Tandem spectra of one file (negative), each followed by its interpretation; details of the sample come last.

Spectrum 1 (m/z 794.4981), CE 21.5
(734.4769 100) [C41H69NO8P- loss of C2H4O2] | (247.1701 92) [C16H23O2-] | (279.2328 69) [C18H31O2-] | (70.0228 15)
(504.3109 8) | (203.1792 7) | (472.2487 5)
Result: Level 3: PC 16:4_18:2 | C42H72NO8P | [M+HCOO]-. Elutes at 528 s.

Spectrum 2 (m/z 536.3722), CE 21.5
(536.3719 100) [precursor] | (339.3268 80) [C22H43O2-] | (196.0371 7) [C5H11NO5P-]
Result: lysophosphatidylethanolamine; LPE 22:0; C27H56NO7P; [M-H]-. The spectrum gives chain length, not branching or attachment site. Elutes at 529 s.

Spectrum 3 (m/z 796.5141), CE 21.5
(736.4921 100) [C41H71NO8P- loss of C2H4O2] | (277.2173 82) [C18H29O2-] | (251.2018 43) [C16H27O2-] | (279.2324 20) [C18H31O2-]
(249.1851 11) [C16H25O2-] | (622.7929 6) | (110.9057 5) | (68.0916 5)
(76.0845 5) | (135.0375 5)
Result: phosphatidylcholine; PC 16:2_18:3; C42H74NO8P; [M+HCOO]-. Elutes at 539 s.

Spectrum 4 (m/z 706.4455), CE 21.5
(247.1700 100) [C16H23O2-] | (279.2330 60) [C18H31O2-] | (706.4466 37) [precursor] | (476.2800 11)
(203.1799 11) [C15H23-] | (140.0107 4) | (149.1322 4)
Result: [M-H]- of PE 16:4_18:2, C39H66NO8P (rule-based lipid annotation). Chain lengths come from the fragments; sn-positions and double-bond positions are open. Elutes at 547 s.

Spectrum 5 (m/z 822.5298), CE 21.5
(762.5068 100) [C43H73NO8P- loss of C2H4O2] | (275.2012 50) [C18H27O2-] | (279.2329 45) [C18H31O2-] | (277.2180 27) [C18H29O2-]
(631.4387 4) | (504.3084 4) [C25H47NO7P-] | (446.3043 4) [C23H45NO5P-]
Result: Lipid: PC 36:6 (C44H76NO8P, [M+HCOO]-). Only the total of carbons and double bonds is known. Elutes at 556 s.

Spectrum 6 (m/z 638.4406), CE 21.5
(578.4189 100) [C30H61NO7P- loss of C2H4O2] | (353.3436 20)
Result: Level 3: LPC 23:0 | C31H64NO7P | [M+HCOO]-. Elutes at 556 s.

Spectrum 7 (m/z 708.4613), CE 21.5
(277.2168 100) [C18H29O2-] | (279.2326 85) [C18H31O2-] | (708.4601 80) [precursor] | (251.2019 54) [C16H27O2-]
(249.1865 29) [C16H25O2-] | (202.1531 7) | (507.0267 7) | (349.7555 7)
(162.8130 7) | (160.8336 6)
Result: Ion C39H67NO8P-, likely [M-H]- of C39H68NO8P; structure open. Likely class: Glycerophospholipids. Estimated probability 0.99. Elutes at 560 s.

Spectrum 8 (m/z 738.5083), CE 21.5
(279.2329 100) [C18H31O2-] | (738.5084 73) [precursor] | (152.9945 5) | (82.0585 5)
Result: Ion C41H73NO8P-, likely [M-H]- of C41H74NO8P; structure open. Estimated probability 0.97. Elutes at 564 s.

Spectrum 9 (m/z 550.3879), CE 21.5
(550.3875 100) [precursor] | (353.3426 68) [C23H45O2-] | (196.0368 7)
Result: Fragments are those of a lysophosphatidylethanolamine. Mass fits LPE 23:0, C28H58NO7P, as [M-H]-. The spectrum gives chain length, not branching or attachment site. Elutes at 567 s.

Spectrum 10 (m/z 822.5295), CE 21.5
(277.2172 100) [C18H29O2-] | (762.5081 84) [C43H73NO8P- loss of C2H4O2] | (502.2948 8) [C25H45NO7P-]
Result: Head-group and chain ions give phosphatidylcholine: PC 18:3_18:3, C44H76NO8P, [M+HCOO]-. Double-bond positions are not determined. Elutes at 577 s.

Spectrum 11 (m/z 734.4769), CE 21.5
(277.2173 100) [C18H29O2-] | (734.4763 32) [precursor] | (275.2015 30) [C18H27O2-] | (279.2327 29) [C18H31O2-]
(474.2650 6)
Result: Ion C41H69NO8P-, likely [M-H]- of C41H70NO8P; structure open. Likely class: Glycerophospholipids. Estimated probability 1.00. Elutes at 577 s.

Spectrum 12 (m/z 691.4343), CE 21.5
(277.2173 100) [C18H29O2-] | (413.2095 96) [C21H34O6P-] | (691.4363 52) [precursor] | (431.2222 39)
(152.9948 31) [C3H6O5P-] | (78.9575 19) | (112.9841 12) | (192.8009 8)
(315.9351 7) | (286.7886 7) | (168.8704 7) | (116.9469 7)
(111.1086 6)
Result: Lipid: PA 18:3_18:3 (C39H65O8P, [M-H]-). Elutes at 578 s.

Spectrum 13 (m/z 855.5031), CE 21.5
(855.5024 100) [precursor] | (241.0119 7) [C6H10O8P-] | (95.0588 5) | (415.2265 5)
(577.2756 4) | (575.2634 3) [C27H44O11P-] | (279.2317 3) | (413.2110 3) [C28H29O3-]
(277.2161 2) | (158.9744 2) | (447.3857 1)
Result: Lipid: PI 18:2_18:3 (C45H77O13P, [M-H]-). Elutes at 581 s.

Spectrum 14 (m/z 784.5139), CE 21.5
(277.2173 100) [C18H29O2-] | (724.4930 78) [C40H71NO8P- loss of C2H4O2] | (239.2014 28) [C15H27O2-] | (464.2746 7)
(466.6923 7) | (116.0057 6) | (192.1290 6) | (88.9147 6)
Result: Level 3: PC 15:1_18:3 | C41H74NO8P | [M+HCOO]-. Elutes at 585 s.

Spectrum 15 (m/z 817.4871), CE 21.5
(817.4885 100) [precursor] | (241.0119 8) [C6H10O8P-] | (277.2181 6) [C18H29O2-] | (377.2106 5) [C18H34O6P-]
(241.2188 4) | (374.3720 4) | (548.2138 4) | (505.3625 3)
Result: Ion C42H74O13P-, likely [M-H]- of C42H75O13P; structure open. Likely class: Glycerophospholipids. Estimated probability 0.90. Elutes at 587 s.

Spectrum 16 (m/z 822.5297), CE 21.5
(762.5074 100) [C43H73NO8P- loss of C2H4O2] | (277.2174 76) [C18H29O2-] | (275.2015 59) [C18H27O2-] | (279.2331 26) [C18H31O2-]
(277.2477 4) | (504.3107 4) [C25H47NO7P-] | (556.6522 4)
Result: [M+HCOO]- of PC 36:6, C44H76NO8P (rule-based lipid annotation). Sum composition; the individual chains are not resolved. Elutes at 587 s.

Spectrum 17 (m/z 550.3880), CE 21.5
(550.3879 100) [precursor] | (353.3423 74) [C23H45O2-] | (196.0373 6) [C5H11NO5P-] | (429.7924 4)
(457.2797 4) | (51.9577 3) | (176.0828 3)
Result: Fragments are those of a lysophosphatidylethanolamine. Mass fits LPE 23:0, C28H58NO7P, as [M-H]-. Branching and the place of the chain on the backbone are not determined. Elutes at 588 s.

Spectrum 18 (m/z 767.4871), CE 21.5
(767.4873 100) [precursor] | (279.2327 47) [C18H31O2-] | (277.2173 41) [C18H29O2-] | (152.9946 8)
(446.5045 4) | (161.0604 4) [C10H9O2-] | (342.9223 3) | (121.9804 3)
(157.8772 3)
Result: Head-group and chain ions give phosphatidylglycerol (or its isomer BMP): PG 18:2_18:3, C42H73O10P, [M-H]-. Double-bond positions are not determined. Elutes at 589 s.

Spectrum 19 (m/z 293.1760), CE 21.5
(236.1050 100) [C13H16O4-•] | (221.1546 63) [C14H21O2- loss of C3H4O2] | (293.1770 55) [precursor] | (260.8778 20)
(88.0650 12) | (58.0638 9)
Result: Ion C17H25O4-, likely [M-H]- of C17H26O4; structure open. Estimated probability 0.98. Elutes at 591 s.
Ranked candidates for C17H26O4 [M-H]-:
- CC(C)(C)C1=CC(O)(CCC(=O)O)C=C(C(C)(C)C)C1=O: 0.36
- CCOC(=O)C1=CC(O)(C(C)(C)C)C(=O)C(C(C)(C)C)=C1: 0.04
- (3,5-ditert-butyl-4-hydroxyphenyl) 3-hydroxypropanoate, CC(C)(C)c1cc(OC(=O)CCO)cc(C(C)(C)C)c1O: 0.04
- other: 0.56

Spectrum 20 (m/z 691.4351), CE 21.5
(277.2173 100) [C18H29O2-] | (413.2104 81) [C21H34O6P-] | (691.4368 44) [precursor] | (152.9947 38)
(431.2197 28) [C21H36O7P-] | (78.9574 19) | (57.0809 6) | (160.9579 5)
Result: PA 18:3_18:3, C39H65O8P, [M-H]-; phosphatidic acid by its class-specific fragments. Elutes at 591 s.

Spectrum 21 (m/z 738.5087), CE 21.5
(738.5067 100) [precursor] | (279.2328 68) [C18H31O2-] | (251.2022 15) [C16H27O2-] | (277.2168 9) [C18H29O2-]
(82.0584 6) | (77.9319 6) | (281.2500 6) | (244.0535 5)
(56.9678 5)
Result: Composition C41H73NO8P-; not identified further. Likely class: Glycerophospholipids. Estimated probability 1.00. Elutes at 596 s.

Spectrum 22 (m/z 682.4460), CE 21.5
(247.1702 100) [C16H23O2-] | (682.4442 28) [precursor] | (255.2325 28) [C16H31O2-] | (203.1800 12) [C15H23-]
(452.2787 10) [C21H43NO7P-]
Result: phosphatidylethanolamine; PE 16:0_16:4; C37H66NO8P; [M-H]-. Elutes at 597 s.

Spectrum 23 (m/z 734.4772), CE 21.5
(277.2173 100) [C18H29O2-] | (734.4766 23) [precursor] | (275.2018 8) [C18H27O2-] | (279.2324 7) [C18H31O2-]
(474.2624 7) [C23H41NO7P-]
Result: [M-H]- of PE 18:3_18:3, C41H70NO8P (rule-based lipid annotation). Double-bond positions are not determined. Elutes at 597 s.

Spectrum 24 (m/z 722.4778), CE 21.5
(277.2171 100) [C18H29O2-] | (722.4752 91) [precursor] | (279.2331 89) [C18H31O2-] | (265.2174 76) [C17H29O2-]
(263.2018 49) [C17H27O2-] | (599.2010 8) | (659.8604 8)
Result: Ion C40H69NO8P-, likely [M-H]- of C40H70NO8P; structure open. Likely class: Glycerophospholipids. Estimated probability 0.99. Elutes at 600 s.

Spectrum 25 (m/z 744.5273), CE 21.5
(698.5223 100) [C39H72NO9- loss of CH2O2] | (119.0336 19) | (89.0228 17) | (518.4598 15)
(179.0557 10) [C6H11O6-] | (59.0123 8) | (113.0231 8) | (101.0230 6)
(168.8069 5) | (602.0641 5) | (71.0123 4)
Result: Composition C40H74NO11-; not identified further. Likely class: Sphingolipids. Estimated probability 0.98. Elutes at 605 s.

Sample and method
Species: Solanum lycopersicum
Mass spectrometer: Thermo Q Exactive Plus Orbitrap
Sample: treatment: hypoxia (48 h waterlogging); strain: Moneymaker; extract: isopropanol/chloroform/methanol lipid extraction; method: C30 reversed phase, negative mode; material: roots
Dataset: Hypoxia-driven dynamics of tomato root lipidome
